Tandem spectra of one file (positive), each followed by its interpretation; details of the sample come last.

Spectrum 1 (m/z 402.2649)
<peak mz="85.065" i="305"/> C5H9O+,
<peak mz="95.086" i="433"/> C7H11+,
<peak mz="119.086" i="131"/> C9H11+,
<peak mz="155.107" i="125"/> C9H15O2+,
<peak mz="161.132" i="177"/> C12H17+,
<peak mz="168.065" i="592"/> C8H10NO3+,
<peak mz="208.097" i="382"/> C11H14NO3+ (loss of C13H22O),
<peak mz="210.112" i="115"/> C11H16NO3+ (loss of C13H20O),
<peak mz="318.206" i="101"/> C19H28NO3+ (loss of C5H8O),
<peak mz="384.253" i="999"/> C24H34NO3+ (loss of H2O)
Call: Ion C24H36NO4+, likely [M+H]+ of C24H35NO4; structure open. Likely class: Prenol lipids. Retention 6.5 min.

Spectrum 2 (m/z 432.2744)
<peak mz="85.065" i="46"/> C5H9O+,
<peak mz="182.081" i="464"/> C9H12NO3+,
<peak mz="196.097" i="710"/> C10H14NO3+,
<peak mz="236.128" i="56"/> C13H18NO3+ (loss of C12H20O2),
<peak mz="238.107" i="999"/> C12H16NO4+ (loss of C13H22O),
<peak mz="239.115" i="84"/>,
<peak mz="330.206" i="238"/> C20H28NO3+ (loss of C5H10O2),
<peak mz="396.253" i="69"/> C25H34NO3+ (loss of 2 H2O),
<peak mz="414.263" i="180"/> C25H36NO4+ (loss of H2O),
<peak mz="432.274" i="225"/> C25H38NO5+ precursor
Call: The ion is C25H38NO5+. Likely class: Prenol lipids. Retention 6.5 min.

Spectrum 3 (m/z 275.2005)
<peak mz="107.086" i="392"/> C8H11+ (loss of C10H16O2),
<peak mz="109.101" i="512"/> C8H13+ (loss of C10H14O2),
<peak mz="119.086" i="323"/> C9H11+ (loss of C9H16O2),
<peak mz="121.101" i="379"/> C9H13+ (loss of C9H14O2),
<peak mz="133.101" i="301"/> C10H13+ (loss of C8H14O2),
<peak mz="159.117" i="895"/> C12H15+ (loss of C6H12O2),
<peak mz="161.132" i="392"/> C12H17+ (loss of C6H10O2),
<peak mz="173.132" i="808"/> C13H17+ (loss of C5H10O2),
<peak mz="215.179" i="530"/> C16H23+ (loss of C2H4O2),
<peak mz="275.200" i="999"/> C18H27O2+ precursor
Call: The ion is C18H27O2+. Retention 6.6 min.

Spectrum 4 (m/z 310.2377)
<peak mz="107.086" i="512"/> C8H11+,
<peak mz="109.101" i="328"/> C8H13+,
<peak mz="119.086" i="999"/> C9H11+ (loss of C9H21NO3),
<peak mz="121.101" i="469"/> C9H13+ (loss of C9H19NO3),
<peak mz="133.101" i="368"/> C10H13+ (loss of C8H19NO3),
<peak mz="135.117" i="247"/> C10H15+ (loss of C8H17NO3),
<peak mz="159.117" i="678"/> C12H15+ (loss of C6H17NO3),
<peak mz="161.132" i="712"/> C12H17+ (loss of C6H15NO3),
<peak mz="173.132" i="539"/>,
<peak mz="215.179" i="243"/> C16H23+ (loss of C2H9NO3)
Call: The ion is C18H32NO3+. Retention 6.6 min.

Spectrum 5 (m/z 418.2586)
<peak mz="168.065" i="122"/> C8H10NO3+,
<peak mz="182.081" i="999"/> C9H12NO3+,
<peak mz="183.089" i="98"/>,
<peak mz="208.097" i="190"/> C11H14NO3+,
<peak mz="290.174" i="297"/> C17H24NO3+ (loss of C7H12O2),
<peak mz="316.190" i="134"/> C19H26NO3+ (loss of C5H10O2),
<peak mz="318.170" i="179"/> C18H24NO4+ (loss of C6H12O),
<peak mz="322.165" i="123"/> C17H24NO5+ (loss of C7H12),
<peak mz="400.248" i="321"/> C24H34NO4+ (loss of H2O),
<peak mz="418.258" i="688"/> C24H36NO5+ precursor
Call: Ion C24H36NO5+, likely [M+H]+ of C24H35NO5; structure open. Retention 6.6 min.

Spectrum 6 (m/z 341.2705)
<peak mz="81.070" i="646"/> C6H9+,
<peak mz="95.086" i="682"/> C7H11+,
<peak mz="107.086" i="330"/> C8H11+,
<peak mz="109.101" i="999"/> C8H13+,
<peak mz="121.101" i="327"/> C9H13+,
<peak mz="123.117" i="230"/> C9H15+,
<peak mz="135.117" i="254"/> C10H15+,
<peak mz="147.117" i="253"/> C11H15+ (loss of C9H22O4),
<peak mz="149.132" i="269"/> C11H17+ (loss of C9H20O4),
<peak mz="323.258" i="315"/> C20H35O3+ (loss of H2O)
Call: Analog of FA 20:2; mass difference +31.9898, +O2. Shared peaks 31, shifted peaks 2. So [M+H]+ of C20H36O4. Suggests two more oxygens. Treat the relationship as a lead only. Retention 6.6 min.

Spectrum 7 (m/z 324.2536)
<peak mz="107.086" i="678"/> C8H11+,
<peak mz="119.086" i="999"/> C9H11+,
<peak mz="121.101" i="767"/> C9H13+,
<peak mz="133.101" i="910"/> C10H13+ (loss of C9H21NO3),
<peak mz="135.117" i="347"/> C10H15+ (loss of C9H19NO3),
<peak mz="159.117" i="685"/> C12H15+ (loss of C7H19NO3),
<peak mz="161.132" i="343"/> C12H17+ (loss of C7H17NO3),
<peak mz="173.132" i="646"/> C13H17+ (loss of C6H17NO3),
<peak mz="175.148" i="757"/> C13H19+ (loss of C6H15NO3),
<peak mz="187.148" i="422"/>
Call: The ion is C19H34NO3+. Retention 6.6 min.

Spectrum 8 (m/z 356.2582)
<peak mz="121.101" i="280"/> C9H13+,
<peak mz="157.101" i="999"/> C12H13+ (loss of C11H21NO2),
<peak mz="159.117" i="343"/> C12H15+ (loss of C11H19NO2),
<peak mz="171.117" i="410"/> C13H15+ (loss of C10H19NO2),
<peak mz="197.132" i="384"/> C15H17+ (loss of C8H17NO2),
<peak mz="199.148" i="400"/> C15H19+ (loss of C8H15NO2),
<peak mz="211.148" i="380"/> C16H19+ (loss of C7H15NO2),
<peak mz="223.148" i="370"/> C17H19+ (loss of C6H15NO2),
<peak mz="279.210" i="650"/> C21H27+ (loss of C2H7NO2),
<peak mz="338.247" i="380"/> C23H32NO+ (loss of H2O)
Call: Precursor ion composition C23H34NO2+; no structure assigned. Retention 6.6 min.

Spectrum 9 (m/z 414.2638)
<peak mz="85.065" i="139"/> C5H9O+,
<peak mz="95.086" i="76"/> C7H11+,
<peak mz="107.086" i="73"/> C8H11+,
<peak mz="135.117" i="192"/> C10H15+,
<peak mz="147.117" i="56"/> C11H15+,
<peak mz="153.127" i="67"/> C10H17O+,
<peak mz="182.081" i="999"/> C9H12NO3+,
<peak mz="330.206" i="780"/> C20H28NO3+ (loss of C5H8O),
<peak mz="396.253" i="104"/> C25H34NO3+ (loss of H2O),
<peak mz="414.261" i="254"/> C25H36NO4+ precursor
Call: The ion is C25H36NO4+. Likely class: Prenol lipids. Retention 6.6 min.

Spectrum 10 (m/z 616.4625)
<peak mz="85.102" i="244"/> C6H13+,
<peak mz="87.045" i="72"/> C4H7O2+,
<peak mz="89.060" i="999"/> C4H9O2+,
<peak mz="117.091" i="93"/> C6H13O2+,
<peak mz="133.086" i="528"/> C6H13O3+,
<peak mz="141.164" i="42"/>,
<peak mz="177.112" i="172"/> C8H17O4+,
<peak mz="229.216" i="76"/> C14H29O2+,
<peak mz="273.243" i="62"/> C16H33O3+,
<peak mz="599.436" i="86"/> C30H63O11+ (loss of NH3)
Call: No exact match. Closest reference: Polidocanol, CCCCCCCCCCCCOCCOCCOCCOCCOCCOCCOCCOCCOCCO ([M+NH4]+ 600.4681), shifted by +15.9949 (+O). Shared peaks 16, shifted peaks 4. That gives C30H62O11 ([M+NH4]+). Likely change: an extra oxygen (hydroxylated or oxidized form). The scaffold is a hypothesis. Retention 6.6 min.

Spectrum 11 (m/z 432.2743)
<peak mz="168.065" i="108"/> C8H10NO3+,
<peak mz="182.081" i="999"/> C9H12NO3+,
<peak mz="208.097" i="116"/> C11H14NO3+,
<peak mz="290.175" i="430"/> C17H24NO3+ (loss of C8H14O2),
<peak mz="308.185" i="118"/> C17H26NO4+ (loss of C8H12O),
<peak mz="318.170" i="200"/> C18H24NO4+ (loss of C7H14O),
<peak mz="336.180" i="124"/> C18H26NO5+ (loss of C7H12),
<peak mz="348.217" i="152"/> C20H30NO4+ (loss of C5H8O),
<peak mz="414.264" i="199"/> C25H36NO4+ (loss of H2O),
<peak mz="432.274" i="592"/> C25H38NO5+ precursor
Call: The ion is C25H38NO5+. Retention 6.6 min.

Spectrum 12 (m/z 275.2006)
<peak mz="105.070" i="554"/> C8H9+ (loss of C10H18O2),
<peak mz="107.086" i="409"/> C8H11+ (loss of C10H16O2),
<peak mz="109.102" i="545"/> C8H13+ (loss of C10H14O2),
<peak mz="119.086" i="383"/> C9H11+ (loss of C9H16O2),
<peak mz="121.101" i="380"/> C9H13+ (loss of C9H14O2),
<peak mz="159.117" i="974"/> C12H15+ (loss of C6H12O2),
<peak mz="161.132" i="392"/> C12H17+ (loss of C6H10O2),
<peak mz="173.132" i="818"/> C13H17+ (loss of C5H10O2),
<peak mz="215.179" i="501"/> C16H23+ (loss of C2H4O2),
<peak mz="275.200" i="999"/> C18H27O2+ precursor
Call: The ion is C18H27O2+. Retention 6.6 min.

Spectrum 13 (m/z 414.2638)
<peak mz="85.065" i="88"/> C5H9O+,
<peak mz="95.086" i="147"/> C7H11+,
<peak mz="135.117" i="126"/> C10H15+,
<peak mz="168.065" i="80"/> C8H10NO3+,
<peak mz="182.081" i="797"/> C9H12NO3+,
<peak mz="183.089" i="79"/>,
<peak mz="208.096" i="89"/> C11H14NO3+,
<peak mz="330.206" i="280"/> C20H28NO3+ (loss of C5H8O),
<peak mz="396.252" i="142"/> C25H34NO3+ (loss of H2O),
<peak mz="414.264" i="999"/> C25H36NO4+ precursor
Call: The ion is C25H36NO4+. Retention 6.7 min.

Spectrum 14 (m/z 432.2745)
<peak mz="182.081" i="999"/> C9H12NO3+,
<peak mz="208.097" i="123"/> C11H14NO3+,
<peak mz="222.112" i="123"/> C12H16NO3+,
<peak mz="290.175" i="456"/> C17H24NO3+ (loss of C8H14O2),
<peak mz="308.185" i="112"/> C17H26NO4+ (loss of C8H12O),
<peak mz="318.170" i="236"/> C18H24NO4+ (loss of C7H14O),
<peak mz="336.180" i="126"/> C18H26NO5+ (loss of C7H12),
<peak mz="348.217" i="174"/> C20H30NO4+ (loss of C5H8O),
<peak mz="414.263" i="290"/> C25H36NO4+ (loss of H2O),
<peak mz="432.274" i="681"/> C25H38NO5+ precursor
Call: The ion is C25H38NO5+. Retention 6.7 min.

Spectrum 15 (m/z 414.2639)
<peak mz="85.065" i="549"/> C5H9O+,
<peak mz="182.081" i="553"/> C9H12NO3+,
<peak mz="206.081" i="823"/> C11H12NO3+,
<peak mz="207.089" i="350"/> C11H13NO3+•,
<peak mz="208.097" i="340"/> C11H14NO3+,
<peak mz="221.104" i="775"/> C12H15NO3+•,
<peak mz="222.112" i="999"/> C12H16NO3+ (loss of C13H20O),
<peak mz="330.206" i="710"/> C20H28NO3+ (loss of C5H8O),
<peak mz="396.253" i="753"/> C25H34NO3+ (loss of H2O),
<peak mz="414.263" i="307"/> C25H36NO4+ precursor
Call: Ion formula probably C25H36NO4+. Retention 6.8 min.

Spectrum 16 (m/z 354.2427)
<peak mz="107.086" i="494"/> C8H11+,
<peak mz="171.117" i="349"/> C13H15+ (loss of C10H17NO2),
<peak mz="183.117" i="303"/> C14H15+ (loss of C9H17NO2),
<peak mz="195.117" i="345"/> C15H15+ (loss of C8H17NO2),
<peak mz="197.132" i="425"/> C15H17+ (loss of C8H15NO2),
<peak mz="209.132" i="466"/> C16H17+ (loss of C7H15NO2),
<peak mz="221.132" i="546"/> C17H17+ (loss of C6H15NO2),
<peak mz="223.148" i="329"/> C17H19+ (loss of C6H13NO2),
<peak mz="235.148" i="338"/> C18H19+ (loss of C5H13NO2),
<peak mz="277.195" i="999"/> C21H25+ (loss of C2H7NO2)
Call: The ion is C23H32NO2+. Retention 6.8 min.

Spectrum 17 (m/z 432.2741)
<peak mz="135.117" i="102"/> C10H15+,
<peak mz="168.065" i="101"/> C8H10NO3+,
<peak mz="182.081" i="999"/> C9H12NO3+,
<peak mz="208.097" i="123"/> C11H14NO3+,
<peak mz="290.175" i="370"/> C17H24NO3+ (loss of C8H14O2),
<peak mz="318.170" i="184"/> C18H24NO4+ (loss of C7H14O),
<peak mz="336.180" i="113"/> C18H26NO5+ (loss of C7H12),
<peak mz="348.216" i="148"/> C20H30NO4+ (loss of C5H8O),
<peak mz="414.263" i="300"/> C25H36NO4+ (loss of H2O),
<peak mz="432.274" i="741"/> C25H38NO5+ precursor
Call: The ion is C25H38NO5+. Retention 6.8 min.

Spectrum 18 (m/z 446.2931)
<peak mz="85.065" i="121"/> C5H9O+,
<peak mz="95.086" i="78"/> C7H11+,
<peak mz="135.117" i="145"/> C10H15+,
<peak mz="182.081" i="999"/> C9H12NO3+,
<peak mz="238.107" i="361"/> C12H16NO4+,
<peak mz="252.123" i="628"/> C13H18NO4+ (loss of C13H22O),
<peak mz="330.206" i="748"/> C20H28NO3+ (loss of C6H12O2),
<peak mz="396.253" i="105"/> C25H34NO3+ (loss of CH6O2),
<peak mz="414.264" i="95"/> C25H36NO4+ (loss of CH4O),
<peak mz="446.293" i="176"/> C26H40NO5+ precursor
Call: Ion C26H40NO5+, likely [M+H]+ of C26H39NO5; structure open. Likely class: Prenol lipids. Retention 6.9 min.

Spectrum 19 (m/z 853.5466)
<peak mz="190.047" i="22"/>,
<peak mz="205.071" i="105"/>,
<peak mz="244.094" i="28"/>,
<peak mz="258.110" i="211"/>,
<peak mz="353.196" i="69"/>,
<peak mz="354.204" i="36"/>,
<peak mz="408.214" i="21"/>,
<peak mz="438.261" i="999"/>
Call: Unknown. Retention 6.9 min.

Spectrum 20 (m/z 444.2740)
<peak mz="95.086" i="178"/> C7H11+,
<peak mz="119.086" i="253"/> C9H11+,
<peak mz="133.101" i="100"/> C10H13+,
<peak mz="161.132" i="243"/> C12H17+,
<peak mz="168.065" i="107"/> C8H10NO3+,
<peak mz="182.081" i="844"/> C9H12NO3+,
<peak mz="183.089" i="131"/> C9H13NO3+•,
<peak mz="215.179" i="106"/> C16H23+,
<peak mz="224.128" i="102"/> C12H18NO3+,
<peak mz="398.269" i="999"/> C25H36NO3+ (loss of CH2O2)
Call: Ion C26H38NO5+, likely [M+H]+ of C26H37NO5; structure open. Retention 7.0 min.

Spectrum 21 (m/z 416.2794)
<peak mz="85.065" i="436"/>,
<peak mz="95.086" i="310"/>,
<peak mz="119.086" i="96"/> C9H11+,
<peak mz="161.132" i="107"/> C12H17+,
<peak mz="182.081" i="576"/> C9H12NO3+,
<peak mz="183.089" i="131"/>,
<peak mz="208.097" i="245"/> C11H14NO3+,
<peak mz="224.128" i="116"/> C12H18NO3+ (loss of C13H20O),
<peak mz="332.222" i="273"/> C20H30NO3+ (loss of C5H8O),
<peak mz="398.269" i="999"/> C25H36NO3+ (loss of H2O)
Call: C25H37NO4, [M+H]+: Piericidin-A1-CD or an isomer (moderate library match). CC=C(C)C(O)C(C)C=C(C)C=CCC(C)=CCc1[nH]c(OC)c(OC)c(=O)c1C. Retention 7.1 min.

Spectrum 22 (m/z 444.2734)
<peak mz="95.086" i="461"/> C7H11+,
<peak mz="119.086" i="206"/> C9H11+,
<peak mz="133.101" i="154"/> C10H13+,
<peak mz="161.132" i="166"/> C12H17+,
<peak mz="182.081" i="999"/> C9H12NO3+,
<peak mz="183.089" i="157"/> C9H13NO3+•,
<peak mz="208.097" i="226"/> C11H14NO3+,
<peak mz="222.112" i="149"/> C12H16NO3+,
<peak mz="398.269" i="592"/> C25H36NO3+ (loss of CH2O2),
<peak mz="426.300" i="843"/>
Call: Ion C26H38NO5+, likely [M+H]+ of C26H37NO5; structure open. Retention 7.2 min.

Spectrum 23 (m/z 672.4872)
<peak mz="89.060" i="155"/>,
<peak mz="107.086" i="265"/> C8H11+,
<peak mz="182.081" i="999"/> C9H12NO3+,
<peak mz="183.089" i="99"/>,
<peak mz="252.123" i="96"/> C13H18NO4+,
<peak mz="328.191" i="172"/> C20H26NO3+,
<peak mz="346.201" i="211"/> C20H28NO4+,
<peak mz="412.248" i="133"/> C25H34NO4+,
<peak mz="430.259" i="139"/> C25H36NO5+,
<peak mz="672.485" i="306"/> C40H66NO7+ precursor
Call: The ion is C40H66NO7+. Retention 7.2 min.

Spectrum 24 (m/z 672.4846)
<peak mz="89.060" i="349"/>,
<peak mz="107.086" i="291"/> C8H11+,
<peak mz="133.086" i="199"/>,
<peak mz="182.081" i="999"/> C9H12NO3+,
<peak mz="183.089" i="107"/> C9H13NO3+•,
<peak mz="328.190" i="138"/> C20H26NO3+,
<peak mz="346.201" i="210"/> C20H28NO4+,
<peak mz="412.248" i="153"/> C25H34NO4+,
<peak mz="430.258" i="151"/> C25H36NO5+,
<peak mz="672.488" i="258"/> C40H66NO7+ precursor
Call: The ion is C40H66NO7+. Retention 7.2 min.

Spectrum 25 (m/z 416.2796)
<peak mz="85.065" i="438"/>,
<peak mz="95.086" i="326"/>,
<peak mz="161.132" i="118"/> C12H17+,
<peak mz="182.081" i="601"/> C9H12NO3+,
<peak mz="183.089" i="132"/>,
<peak mz="208.097" i="255"/> C11H14NO3+,
<peak mz="224.128" i="129"/> C12H18NO3+ (loss of C13H20O),
<peak mz="332.222" i="270"/> C20H30NO3+ (loss of C5H8O),
<peak mz="398.269" i="999"/> C25H36NO3+ (loss of H2O),
<peak mz="416.279" i="101"/> C25H38NO4+ precursor
Call: Formula C25H37NO4, ion [M+H]+. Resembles Piericidin-A1-CD (CC=C(C)C(O)C(C)C=C(C)C=CCC(C)=CCc1[nH]c(OC)c(OC)c(=O)c1C) but not peak for peak; possibly an isomer. Retention 7.2 min.

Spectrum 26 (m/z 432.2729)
<peak mz="168.065" i="98"/> C8H10NO3+,
<peak mz="182.081" i="999"/> C9H12NO3+,
<peak mz="208.097" i="121"/> C11H14NO3+,
<peak mz="290.175" i="416"/> C17H24NO3+ (loss of C8H14O2),
<peak mz="308.185" i="108"/> C17H26NO4+ (loss of C8H12O),
<peak mz="318.170" i="204"/> C18H24NO4+ (loss of C7H14O),
<peak mz="336.180" i="121"/> C18H26NO5+ (loss of C7H12),
<peak mz="348.216" i="160"/> C20H30NO4+ (loss of C5H8O),
<peak mz="414.260" i="224"/>,
<peak mz="432.274" i="679"/> C25H38NO5+ precursor
Call: Ion C25H38NO5+, likely [M+H]+ of C25H37NO5; structure open. Retention 7.2 min.

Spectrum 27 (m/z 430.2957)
<peak mz="85.065" i="450"/> C5H9O+,
<peak mz="95.086" i="305"/> C7H11+,
<peak mz="109.101" i="181"/> C8H13+,
<peak mz="182.081" i="572"/> C9H12NO3+,
<peak mz="196.097" i="627"/> C10H14NO3+,
<peak mz="208.097" i="193"/> C11H14NO3+,
<peak mz="222.112" i="430"/> C12H16NO3+,
<peak mz="346.237" i="401"/> C21H32NO3+ (loss of C5H8O),
<peak mz="412.285" i="999"/> C26H38NO3+ (loss of H2O),
<peak mz="430.297" i="351"/> C26H40NO4+ precursor
Call: The ion is C26H40NO4+. Retention 7.2 min.

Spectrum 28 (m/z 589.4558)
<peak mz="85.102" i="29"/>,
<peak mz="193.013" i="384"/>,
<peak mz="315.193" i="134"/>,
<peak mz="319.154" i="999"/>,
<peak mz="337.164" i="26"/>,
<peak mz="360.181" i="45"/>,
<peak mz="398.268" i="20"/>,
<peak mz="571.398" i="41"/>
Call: Not annotated. Retention 7.2 min.

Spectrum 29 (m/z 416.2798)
<peak mz="85.065" i="392"/>,
<peak mz="95.086" i="283"/>,
<peak mz="161.132" i="105"/> C12H17+,
<peak mz="182.081" i="564"/> C9H12NO3+,
<peak mz="183.089" i="125"/>,
<peak mz="208.097" i="230"/> C11H14NO3+,
<peak mz="224.128" i="126"/> C12H18NO3+ (loss of C13H20O),
<peak mz="332.222" i="242"/> C20H30NO3+ (loss of C5H8O),
<peak mz="398.269" i="999"/> C25H36NO3+ (loss of H2O),
<peak mz="416.279" i="102"/> C25H38NO4+ precursor
Call: Level 3: C25H37NO4 | [M+H]+ | Piericidin-A1-CD or isomer | CC=C(C)C(O)C(C)C=C(C)C=CCC(C)=CCc1[nH]c(OC)c(OC)c(=O)c1C. Retention 7.3 min.

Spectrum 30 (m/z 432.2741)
<peak mz="182.081" i="999"/> C9H12NO3+,
<peak mz="183.089" i="97"/>,
<peak mz="208.097" i="123"/> C11H14NO3+,
<peak mz="290.175" i="451"/> C17H24NO3+ (loss of C8H14O2),
<peak mz="308.185" i="129"/> C17H26NO4+ (loss of C8H12O),
<peak mz="318.170" i="207"/> C18H24NO4+ (loss of C7H14O),
<peak mz="336.180" i="130"/> C18H26NO5+ (loss of C7H12),
<peak mz="348.216" i="165"/> C20H30NO4+ (loss of C5H8O),
<peak mz="414.263" i="247"/> C25H36NO4+ (loss of H2O),
<peak mz="432.274" i="682"/> C25H38NO5+ precursor
Call: The ion is C25H38NO5+. Retention 7.3 min.

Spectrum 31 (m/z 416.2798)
<peak mz="85.065" i="391"/>,
<peak mz="95.086" i="294"/>,
<peak mz="161.132" i="114"/> C12H17+,
<peak mz="168.065" i="95"/> C8H10NO3+,
<peak mz="182.081" i="562"/> C9H12NO3+,
<peak mz="183.089" i="128"/>,
<peak mz="208.097" i="227"/> C11H14NO3+,
<peak mz="224.128" i="113"/> C12H18NO3+ (loss of C13H20O),
<peak mz="332.222" i="255"/> C20H30NO3+ (loss of C5H8O),
<peak mz="398.269" i="999"/> C25H36NO3+ (loss of H2O)
Call: C25H37NO4, [M+H]+: Piericidin-A1-CD or an isomer (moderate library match). CC=C(C)C(O)C(C)C=C(C)C=CCC(C)=CCc1[nH]c(OC)c(OC)c(=O)c1C. Retention 7.4 min.

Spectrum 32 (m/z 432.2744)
<peak mz="168.065" i="97"/> C8H10NO3+,
<peak mz="182.081" i="999"/> C9H12NO3+,
<peak mz="208.097" i="125"/> C11H14NO3+,
<peak mz="290.175" i="440"/> C17H24NO3+ (loss of C8H14O2),
<peak mz="308.185" i="112"/> C17H26NO4+ (loss of C8H12O),
<peak mz="318.170" i="198"/> C18H24NO4+ (loss of C7H14O),
<peak mz="336.180" i="123"/> C18H26NO5+ (loss of C7H12),
<peak mz="348.217" i="169"/> C20H30NO4+ (loss of C5H8O),
<peak mz="414.263" i="233"/> C25H36NO4+ (loss of H2O),
<peak mz="432.274" i="696"/> C25H38NO5+ precursor
Call: Ion C25H38NO5+, likely [M+H]+ of C25H37NO5; structure open. Retention 7.4 min.

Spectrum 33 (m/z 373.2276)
<peak mz="91.055" i="43"/> C7H7+,
<peak mz="129.070" i="37"/> C10H9+,
<peak mz="161.071" i="129"/> C9H9N2O+,
<peak mz="174.079" i="39"/> C10H10N2O+•,
<peak mz="175.087" i="77"/> C10H11N2O+ (loss of C15H18),
<peak mz="187.087" i="43"/> C11H11N2O+ (loss of C14H18),
<peak mz="211.086" i="28"/> C13H11N2O+ (loss of C12H18),
<peak mz="287.118" i="92"/> C19H15N2O+ (loss of C6H14),
<peak mz="288.126" i="161"/> C19H16N2O+•,
<peak mz="373.227" i="999"/> C25H29N2O+ precursor
Call: Ion C25H29N2O+, likely [M+H]+ of C25H28N2O; structure open. Retention 7.4 min.

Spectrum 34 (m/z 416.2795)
<peak mz="85.065" i="400"/>,
<peak mz="95.086" i="303"/>,
<peak mz="119.086" i="95"/> C9H11+,
<peak mz="161.132" i="113"/> C12H17+,
<peak mz="182.081" i="545"/> C9H12NO3+,
<peak mz="183.089" i="122"/>,
<peak mz="208.097" i="236"/> C11H14NO3+,
<peak mz="224.128" i="127"/> C12H18NO3+ (loss of C13H20O),
<peak mz="332.222" i="254"/> C20H30NO3+ (loss of C5H8O),
<peak mz="398.269" i="999"/> C25H36NO3+ (loss of H2O)
Call: Formula C25H37NO4, ion [M+H]+. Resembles Piericidin-A1-CD (CC=C(C)C(O)C(C)C=C(C)C=CCC(C)=CCc1[nH]c(OC)c(OC)c(=O)c1C) but not peak for peak; possibly an isomer. Retention 7.5 min.

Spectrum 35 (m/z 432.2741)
<peak mz="168.065" i="100"/> C8H10NO3+,
<peak mz="182.081" i="999"/> C9H12NO3+,
<peak mz="208.097" i="125"/> C11H14NO3+,
<peak mz="290.175" i="441"/> C17H24NO3+ (loss of C8H14O2),
<peak mz="308.185" i="123"/> C17H26NO4+ (loss of C8H12O),
<peak mz="318.170" i="209"/> C18H24NO4+ (loss of C7H14O),
<peak mz="336.180" i="134"/> C18H26NO5+ (loss of C7H12),
<peak mz="348.217" i="166"/> C20H30NO4+ (loss of C5H8O),
<peak mz="414.263" i="268"/> C25H36NO4+ (loss of H2O),
<peak mz="432.274" i="738"/> C25H38NO5+ precursor
Call: Ion C25H38NO5+, likely [M+H]+ of C25H37NO5; structure open. Retention 7.5 min.

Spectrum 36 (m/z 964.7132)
<peak mz="83.086" i="45"/> C6H11+,
<peak mz="85.102" i="167"/> C6H13+,
<peak mz="87.045" i="178"/> C4H7O2+,
<peak mz="89.060" i="999"/> C4H9O2+,
<peak mz="97.102" i="70"/> C7H13+,
<peak mz="111.117" i="38"/>,
<peak mz="117.091" i="119"/> C6H13O2+,
<peak mz="131.070" i="44"/> C6H11O3+,
<peak mz="133.086" i="485"/> C6H13O3+,
<peak mz="177.112" i="164"/> C8H17O4+
Call: Ion C48H102NO17+, likely [M+NH4]+ of C48H98O17; structure open. Retention 7.5 min.
Possible structures for C48H98O17 [M+NH4]+ (probability): CCCCCCCCCCCCCCCCOCCOCCOCCOCCOCCOCCOCCOCCOCCOCCOCCOCCOCCOCCOCCOCCO 0.30; other 0.70

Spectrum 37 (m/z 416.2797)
<peak mz="85.065" i="402"/>,
<peak mz="95.086" i="309"/>,
<peak mz="161.132" i="113"/> C12H17+,
<peak mz="168.065" i="93"/> C8H10NO3+,
<peak mz="182.081" i="562"/> C9H12NO3+,
<peak mz="183.089" i="136"/>,
<peak mz="208.097" i="252"/> C11H14NO3+,
<peak mz="224.128" i="135"/> C12H18NO3+ (loss of C13H20O),
<peak mz="332.222" i="259"/> C20H30NO3+ (loss of C5H8O),
<peak mz="398.269" i="999"/> C25H36NO3+ (loss of H2O)
Call: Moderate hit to Piericidin-A1-CD, CC=C(C)C(O)C(C)C=C(C)C=CCC(C)=CCc1[nH]c(OC)c(OC)c(=O)c1C; C25H37NO4 as [M+H]+. The formula is firmer than the structure. Retention 7.6 min.

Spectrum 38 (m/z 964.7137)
<peak mz="85.102" i="177"/> C6H13+,
<peak mz="87.045" i="193"/> C4H7O2+,
<peak mz="89.060" i="999"/> C4H9O2+,
<peak mz="97.102" i="70"/> C7H13+,
<peak mz="117.091" i="114"/> C6H13O2+,
<peak mz="131.070" i="37"/>,
<peak mz="133.086" i="468"/> C6H13O3+,
<peak mz="175.096" i="37"/>,
<peak mz="177.112" i="164"/> C8H17O4+,
<peak mz="313.309" i="39"/>
Call: Ion C48H102NO17+, likely [M+NH4]+ of C48H98O17; structure open. Retention 7.6 min.
Possible structures for C48H98O17 [M+NH4]+ (probability): CCCCCCCCCCCCCCCCOCCOCCOCCOCCOCCOCCOCCOCCOCCOCCOCCOCCOCCOCCOCCOCCO 0.30; other 0.70

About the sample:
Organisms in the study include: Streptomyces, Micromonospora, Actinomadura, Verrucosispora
MS platform: Q Exactive
Medium: medium A1
Extract: ethyl acetate
Material: bacterial culture crude extract
Method: Q Exactive, C18, positive mode
Strain: PTE-034
Time: 7 days
Title: Bacterial extracts from Spur Estremadura
